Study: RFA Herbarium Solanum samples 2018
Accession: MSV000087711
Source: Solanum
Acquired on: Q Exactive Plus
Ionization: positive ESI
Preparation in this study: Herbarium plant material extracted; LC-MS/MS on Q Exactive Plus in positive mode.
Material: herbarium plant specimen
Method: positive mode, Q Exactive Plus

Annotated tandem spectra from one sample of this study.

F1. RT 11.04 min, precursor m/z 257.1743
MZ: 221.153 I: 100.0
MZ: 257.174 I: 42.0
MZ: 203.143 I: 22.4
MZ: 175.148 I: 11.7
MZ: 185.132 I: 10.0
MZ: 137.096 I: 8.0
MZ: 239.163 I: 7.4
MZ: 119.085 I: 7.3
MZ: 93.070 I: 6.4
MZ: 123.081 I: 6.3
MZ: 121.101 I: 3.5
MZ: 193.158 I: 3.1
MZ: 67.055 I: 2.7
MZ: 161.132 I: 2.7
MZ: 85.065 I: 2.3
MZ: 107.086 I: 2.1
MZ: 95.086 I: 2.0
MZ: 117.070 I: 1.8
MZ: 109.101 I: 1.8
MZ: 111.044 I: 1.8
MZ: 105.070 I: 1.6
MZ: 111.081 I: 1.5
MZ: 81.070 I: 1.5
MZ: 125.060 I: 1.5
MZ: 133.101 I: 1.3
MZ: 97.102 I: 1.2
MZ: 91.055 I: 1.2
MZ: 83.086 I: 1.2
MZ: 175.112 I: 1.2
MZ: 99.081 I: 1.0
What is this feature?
Ion formula C14H25O4+; adduct and structure open. Confidence 1.00.
Assigned peaks: 93.070 = C7H9+; 119.085 = C9H11+; 123.081 = C8H11O+; 137.096 = C9H13O+; 175.148 = C13H19+; 185.132 = C14H17+; 203.143 = C14H19O+; 221.153 = C14H21O2+; 239.163 = C14H23O3+; 257.174 = precursor

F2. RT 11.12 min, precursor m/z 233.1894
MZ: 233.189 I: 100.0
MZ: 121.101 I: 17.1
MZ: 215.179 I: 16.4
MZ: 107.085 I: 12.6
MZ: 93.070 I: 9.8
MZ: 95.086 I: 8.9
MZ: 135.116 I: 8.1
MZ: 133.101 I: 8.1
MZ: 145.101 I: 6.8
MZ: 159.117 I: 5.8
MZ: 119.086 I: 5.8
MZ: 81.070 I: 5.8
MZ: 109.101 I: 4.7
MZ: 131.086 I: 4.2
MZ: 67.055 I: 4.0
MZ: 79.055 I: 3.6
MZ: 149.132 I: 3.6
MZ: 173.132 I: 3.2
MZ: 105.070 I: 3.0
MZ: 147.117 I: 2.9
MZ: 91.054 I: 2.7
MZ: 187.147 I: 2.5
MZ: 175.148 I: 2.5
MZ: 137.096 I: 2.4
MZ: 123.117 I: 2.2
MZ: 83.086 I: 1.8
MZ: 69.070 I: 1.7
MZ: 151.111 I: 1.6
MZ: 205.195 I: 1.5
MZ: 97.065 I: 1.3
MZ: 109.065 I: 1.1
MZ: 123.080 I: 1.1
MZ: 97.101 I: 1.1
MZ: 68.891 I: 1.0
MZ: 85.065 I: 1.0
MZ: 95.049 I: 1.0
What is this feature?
Ion formula C16H25O+; adduct and structure open. Confidence 1.00.
Assigned peaks: 67.055 = C5H7+; 69.070 = C5H9+; 79.055 = C6H7+; 81.070 = C6H9+; 83.086 = C6H11+; 85.065 = C5H9O+; 91.054 = C7H7+; 93.070 = C7H9+; 95.049 = C6H7O+; 95.086 = C7H11+; 97.065 = C6H9O+; 97.101 = C7H13+; 105.070 = C8H9+; 107.085 = C8H11+; 109.065 = C7H9O+; 109.101 = C8H13+; 119.086 = C9H11+; 121.101 = C9H13+; 123.080 = C8H11O+; 123.117 = C9H15+; 131.086 = C10H11+; 133.101 = C10H13+; 135.116 = C10H15+; 137.096 = C9H13O+; 145.101 = C11H13+; 147.117 = C11H15+; 149.132 = C11H17+; 151.111 = C10H15O+; 159.117 = C12H15+; 173.132 = C13H17+; 175.148 = C13H19+; 187.147 = C14H19+; 205.195 = C15H25+; 215.179 = C16H23+; 233.189 = precursor

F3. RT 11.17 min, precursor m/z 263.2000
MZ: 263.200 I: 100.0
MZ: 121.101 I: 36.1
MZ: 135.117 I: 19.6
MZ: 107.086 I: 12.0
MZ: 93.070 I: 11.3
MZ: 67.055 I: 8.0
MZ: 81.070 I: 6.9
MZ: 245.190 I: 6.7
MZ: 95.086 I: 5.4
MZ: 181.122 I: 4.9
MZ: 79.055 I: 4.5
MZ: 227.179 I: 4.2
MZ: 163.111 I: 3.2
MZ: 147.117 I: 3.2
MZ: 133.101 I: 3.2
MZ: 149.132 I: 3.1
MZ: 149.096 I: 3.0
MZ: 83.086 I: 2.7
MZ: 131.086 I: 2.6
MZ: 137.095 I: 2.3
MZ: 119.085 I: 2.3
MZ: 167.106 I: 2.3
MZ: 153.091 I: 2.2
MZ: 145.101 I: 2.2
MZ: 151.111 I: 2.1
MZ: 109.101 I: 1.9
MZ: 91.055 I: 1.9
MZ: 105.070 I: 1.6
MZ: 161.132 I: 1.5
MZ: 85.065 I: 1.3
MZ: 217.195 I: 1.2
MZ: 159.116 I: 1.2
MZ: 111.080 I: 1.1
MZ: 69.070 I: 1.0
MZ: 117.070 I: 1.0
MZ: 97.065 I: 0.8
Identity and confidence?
Ion formula C17H27O2+; adduct and structure open. Confidence 1.00.
Assigned peaks: 67.055 = C5H7+; 79.055 = C6H7+; 81.070 = C6H9+; 83.086 = C6H11+; 91.055 = C7H7+; 93.070 = C7H9+; 95.086 = C7H11+; 105.070 = C8H9+; 107.086 = C8H11+; 109.101 = C8H13+; 119.085 = C9H11+; 121.101 = C9H13+; 131.086 = C10H11+; 133.101 = C10H13+; 135.117 = C10H15+; 137.095 = C9H13O+; 145.101 = C11H13+; 147.117 = C11H15+; 149.096 = C10H13O+; 149.132 = C11H17+; 151.111 = C10H15O+; 153.091 = C9H13O2+; 161.132 = C12H17+; 163.111 = C11H15O+; 167.106 = C10H15O2+; 181.122 = C11H17O2+; 227.179 = C17H23+; 245.190 = C17H25O+; 263.200 = precursor

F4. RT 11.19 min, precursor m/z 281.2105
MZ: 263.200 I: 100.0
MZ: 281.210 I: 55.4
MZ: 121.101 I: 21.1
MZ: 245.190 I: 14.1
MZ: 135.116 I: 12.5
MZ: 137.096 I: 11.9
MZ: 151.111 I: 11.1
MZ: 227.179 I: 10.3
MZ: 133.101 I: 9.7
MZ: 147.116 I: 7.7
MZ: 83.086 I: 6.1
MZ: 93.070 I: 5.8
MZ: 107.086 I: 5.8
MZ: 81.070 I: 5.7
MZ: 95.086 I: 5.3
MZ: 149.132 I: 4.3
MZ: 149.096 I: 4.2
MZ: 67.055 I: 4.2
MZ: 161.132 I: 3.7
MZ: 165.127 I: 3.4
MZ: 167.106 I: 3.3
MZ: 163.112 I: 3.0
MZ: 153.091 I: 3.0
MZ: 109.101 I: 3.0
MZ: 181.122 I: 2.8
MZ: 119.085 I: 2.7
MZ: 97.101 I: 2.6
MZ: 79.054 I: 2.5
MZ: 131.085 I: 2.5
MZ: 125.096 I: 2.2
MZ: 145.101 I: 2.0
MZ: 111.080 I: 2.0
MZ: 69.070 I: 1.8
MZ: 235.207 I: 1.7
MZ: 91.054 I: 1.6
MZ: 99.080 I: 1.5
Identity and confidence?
Level 3: related to FA 18:2;O, with -CH4 (-16.0313 Da). 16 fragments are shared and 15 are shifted. So [M+H]+ of C17H28O3. The formula is firmer than the structure.
Assigned peaks: 67.055 = C5H7+; 79.054 = C6H7+; 81.070 = C6H9+; 83.086 = C6H11+; 91.054 = C7H7+; 93.070 = C7H9+; 95.086 = C7H11+; 97.101 = C7H13+; 99.080 = C6H11O+; 107.086 = C8H11+; 109.101 = C8H13+; 111.080 = C7H11O+; 119.085 = C9H11+; 121.101 = C9H13+; 131.085 = C10H11+; 133.101 = C10H13+; 135.116 = C10H15+; 137.096 = C9H13O+; 145.101 = C11H13+; 147.116 = C11H15+; 149.096 = C10H13O+; 149.132 = C11H17+; 151.111 = C10H15O+; 161.132 = C12H17+; 163.112 = C11H15O+; 165.127 = C11H17O+; 227.179 = C17H23+; 245.190 = C17H25O+; 263.200 = C17H27O2+; 281.210 = precursor

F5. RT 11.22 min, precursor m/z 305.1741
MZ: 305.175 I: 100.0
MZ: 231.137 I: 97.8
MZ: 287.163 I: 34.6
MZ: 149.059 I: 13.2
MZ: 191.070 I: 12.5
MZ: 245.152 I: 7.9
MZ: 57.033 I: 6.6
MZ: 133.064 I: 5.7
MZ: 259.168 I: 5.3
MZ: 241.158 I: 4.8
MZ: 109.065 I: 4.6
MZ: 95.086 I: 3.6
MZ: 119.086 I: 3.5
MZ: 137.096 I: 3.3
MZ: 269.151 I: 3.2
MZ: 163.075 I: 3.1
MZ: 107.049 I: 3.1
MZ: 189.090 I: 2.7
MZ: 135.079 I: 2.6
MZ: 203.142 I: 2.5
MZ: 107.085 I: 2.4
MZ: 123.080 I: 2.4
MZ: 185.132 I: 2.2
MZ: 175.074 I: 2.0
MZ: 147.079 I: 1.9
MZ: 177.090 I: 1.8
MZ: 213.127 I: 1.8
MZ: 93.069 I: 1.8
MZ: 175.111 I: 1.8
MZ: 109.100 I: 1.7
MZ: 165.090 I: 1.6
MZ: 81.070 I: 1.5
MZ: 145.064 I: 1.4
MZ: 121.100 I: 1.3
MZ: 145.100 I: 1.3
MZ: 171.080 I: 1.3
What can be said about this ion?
Ion formula C18H25O4+; adduct and structure open. Confidence 1.00.
Assigned peaks: 57.033 = C3H5O+; 109.065 = C7H9O+; 133.064 = C9H9O+; 149.059 = C9H9O2+; 191.070 = C11H11O3+; 231.137 = C15H19O2+; 241.158 = C17H21O+; 245.152 = C16H21O2+; 259.168 = C17H23O2+; 287.163 = C18H23O3+; 305.175 = precursor

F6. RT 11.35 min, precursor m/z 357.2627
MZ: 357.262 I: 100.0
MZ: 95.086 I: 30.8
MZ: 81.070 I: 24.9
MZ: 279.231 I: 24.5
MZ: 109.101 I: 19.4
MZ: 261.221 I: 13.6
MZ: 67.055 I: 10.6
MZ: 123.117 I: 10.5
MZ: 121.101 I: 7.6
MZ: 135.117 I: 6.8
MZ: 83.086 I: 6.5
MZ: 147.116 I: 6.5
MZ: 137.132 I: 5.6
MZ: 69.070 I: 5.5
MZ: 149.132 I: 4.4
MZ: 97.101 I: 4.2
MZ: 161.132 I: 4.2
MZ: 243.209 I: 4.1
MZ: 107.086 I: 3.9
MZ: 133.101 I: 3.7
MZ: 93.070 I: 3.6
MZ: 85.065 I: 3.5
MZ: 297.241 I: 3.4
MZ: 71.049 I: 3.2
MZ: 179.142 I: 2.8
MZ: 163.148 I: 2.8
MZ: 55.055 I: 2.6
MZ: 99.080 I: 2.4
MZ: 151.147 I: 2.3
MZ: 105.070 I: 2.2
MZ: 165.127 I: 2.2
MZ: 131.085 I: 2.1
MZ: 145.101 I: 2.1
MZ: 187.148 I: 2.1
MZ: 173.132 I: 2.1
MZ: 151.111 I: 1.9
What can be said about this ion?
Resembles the [M+H]+ spectrum of FA 18:1;O2 (m/z 315.2530); the precursor differs by +C2H2O. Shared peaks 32, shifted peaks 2. Formula C20H36O5, [M+H]+. Treat the relationship as a lead only.
Assigned peaks: 55.055 = C4H7+; 67.055 = C5H7+; 69.070 = C5H9+; 71.049 = C4H7O+; 81.070 = C6H9+; 83.086 = C6H11+; 85.065 = C5H9O+; 93.070 = C7H9+; 95.086 = C7H11+; 97.101 = C7H13+; 99.080 = C6H11O+; 107.086 = C8H11+; 109.101 = C8H13+; 121.101 = C9H13+; 123.117 = C9H15+; 133.101 = C10H13+; 135.117 = C10H15+; 137.132 = C10H17+; 145.101 = C11H13+; 147.116 = C11H15+; 149.132 = C11H17+; 151.111 = C10H15O+; 151.147 = C11H19+; 161.132 = C12H17+; 163.148 = C12H19+; 165.127 = C11H17O+; 173.132 = C13H17+; 179.142 = C12H19O+; 261.221 = C18H29O+; 279.231 = C18H31O2+; 357.262 = precursor

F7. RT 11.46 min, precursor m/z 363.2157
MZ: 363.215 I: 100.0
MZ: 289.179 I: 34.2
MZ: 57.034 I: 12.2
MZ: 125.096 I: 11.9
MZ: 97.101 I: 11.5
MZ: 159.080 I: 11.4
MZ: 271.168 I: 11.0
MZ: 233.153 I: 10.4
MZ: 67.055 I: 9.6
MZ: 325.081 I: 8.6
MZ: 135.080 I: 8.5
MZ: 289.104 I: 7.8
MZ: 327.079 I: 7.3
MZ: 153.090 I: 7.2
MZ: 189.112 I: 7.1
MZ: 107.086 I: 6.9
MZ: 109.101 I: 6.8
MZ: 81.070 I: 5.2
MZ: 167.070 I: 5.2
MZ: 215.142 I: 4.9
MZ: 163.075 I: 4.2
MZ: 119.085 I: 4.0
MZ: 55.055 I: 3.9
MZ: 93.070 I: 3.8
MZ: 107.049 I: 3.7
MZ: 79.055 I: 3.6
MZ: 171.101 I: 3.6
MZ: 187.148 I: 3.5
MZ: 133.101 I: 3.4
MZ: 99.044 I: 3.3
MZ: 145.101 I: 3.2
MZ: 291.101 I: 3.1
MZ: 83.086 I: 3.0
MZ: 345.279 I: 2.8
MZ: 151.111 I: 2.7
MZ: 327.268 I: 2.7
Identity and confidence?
Ion formula C21H31O5+; adduct and structure open. Confidence 0.99.
Assigned peaks: 55.055 = C4H7+; 57.034 = C3H5O+; 67.055 = C5H7+; 79.055 = C6H7+; 81.070 = C6H9+; 83.086 = C6H11+; 93.070 = C7H9+; 97.101 = C7H13+; 99.044 = C5H7O2+; 107.049 = C7H7O+; 107.086 = C8H11+; 109.101 = C8H13+; 119.085 = C9H11+; 125.096 = C8H13O+; 133.101 = C10H13+; 135.080 = C9H11O+; 145.101 = C11H13+; 151.111 = C10H15O+; 153.090 = C9H13O2+; 159.080 = C11H11O+; 163.075 = C10H11O2+; 167.070 = C9H11O3+; 171.101 = C9H15O3+; 187.148 = C14H19+; 189.112 = C9H17O4+; 215.142 = C15H19O+; 233.153 = C15H21O2+; 271.168 = C18H23O2+; 289.179 = C18H25O3+; 363.215 = precursor

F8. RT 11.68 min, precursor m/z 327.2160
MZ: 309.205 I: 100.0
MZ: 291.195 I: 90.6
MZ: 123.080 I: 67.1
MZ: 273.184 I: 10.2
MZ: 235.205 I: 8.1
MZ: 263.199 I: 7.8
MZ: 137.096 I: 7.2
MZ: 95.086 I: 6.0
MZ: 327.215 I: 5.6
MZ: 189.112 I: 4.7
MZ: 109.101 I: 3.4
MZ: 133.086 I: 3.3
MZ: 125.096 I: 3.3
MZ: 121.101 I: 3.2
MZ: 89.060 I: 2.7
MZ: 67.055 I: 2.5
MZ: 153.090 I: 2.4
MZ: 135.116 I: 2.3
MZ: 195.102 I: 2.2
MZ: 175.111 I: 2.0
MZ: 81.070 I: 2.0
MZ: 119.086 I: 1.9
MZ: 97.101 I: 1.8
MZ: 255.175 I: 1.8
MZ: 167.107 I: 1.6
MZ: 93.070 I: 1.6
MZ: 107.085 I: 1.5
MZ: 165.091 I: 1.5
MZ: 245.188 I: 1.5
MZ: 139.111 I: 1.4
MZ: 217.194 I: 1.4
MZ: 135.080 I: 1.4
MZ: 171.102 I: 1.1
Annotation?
Ion formula C18H31O5+; adduct and structure open. Confidence 1.00.
Assigned peaks: 95.086 = C7H11+; 123.080 = C8H11O+; 137.096 = C9H13O+; 189.112 = C9H17O4+; 235.205 = C16H27O+; 263.199 = C17H27O2+; 273.184 = C18H25O2+; 291.195 = C18H27O3+; 309.205 = C18H29O4+; 327.215 = precursor
